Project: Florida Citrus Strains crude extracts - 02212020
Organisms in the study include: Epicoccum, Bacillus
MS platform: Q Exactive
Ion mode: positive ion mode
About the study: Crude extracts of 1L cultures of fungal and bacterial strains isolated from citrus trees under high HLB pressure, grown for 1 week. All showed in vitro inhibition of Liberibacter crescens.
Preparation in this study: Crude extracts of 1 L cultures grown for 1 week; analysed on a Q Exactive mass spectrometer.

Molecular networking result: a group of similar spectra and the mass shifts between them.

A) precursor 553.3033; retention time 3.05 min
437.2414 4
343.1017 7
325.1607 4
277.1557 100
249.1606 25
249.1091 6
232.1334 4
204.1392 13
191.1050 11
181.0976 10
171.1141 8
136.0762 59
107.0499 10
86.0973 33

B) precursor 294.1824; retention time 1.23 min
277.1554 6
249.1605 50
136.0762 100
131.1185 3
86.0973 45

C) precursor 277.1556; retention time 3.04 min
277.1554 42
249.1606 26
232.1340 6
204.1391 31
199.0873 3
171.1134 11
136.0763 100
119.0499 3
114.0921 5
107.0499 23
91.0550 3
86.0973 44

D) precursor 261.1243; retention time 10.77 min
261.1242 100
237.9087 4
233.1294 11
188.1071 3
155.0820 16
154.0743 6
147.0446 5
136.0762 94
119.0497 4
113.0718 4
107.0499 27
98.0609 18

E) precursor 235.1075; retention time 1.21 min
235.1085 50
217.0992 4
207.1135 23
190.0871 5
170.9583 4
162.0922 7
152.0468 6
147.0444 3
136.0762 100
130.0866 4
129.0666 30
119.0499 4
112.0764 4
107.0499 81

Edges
B vs C: delta m/z 17.0267, +H3N
C vs D: delta m/z 16.0313, +CH4
A vs B: delta m/z 259.1209, +C15H17NO3
D vs E: delta m/z 26.0168, +C2H2

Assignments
C: Neutral formula C15H20N2O3 ([M+H]+); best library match Cyclo(Tyr-Leu), SMILES CC(C)CC1NC(=O)C(Cc2ccc(O)cc2)NC1=O. Isomers are not excluded.
B: Level 3: related to the [M+H]+ ion of H-Tyr-Ile-OH, CCC(C)C(NC(=O)C(N)Cc1ccc(O)cc1)C(=O)O, with +HN -O (-0.9840 Da). Likely C15H23N3O3, observed as [M+H]+. Most simply O replaced by NH (such as acid to amide), position undetermined. The link is tentative.
D: Level 3: C14H16N2O3 | [M+H]+ | cyclo(tyrosyl-prolyl) or isomer | O=C1C(Cc2ccc(O)cc2)N=C(O)C2CCCN12
A: Peaks explained: 277.1557 C15H21N2O3+, 136.0762 C8H10NO+, 86.0973 C5H12N+. The ion is C30H41N4O6+. Likely class: Carboxylic acids and derivatives. Estimated probability 0.99.
E: The ion is C12H15N2O3+.
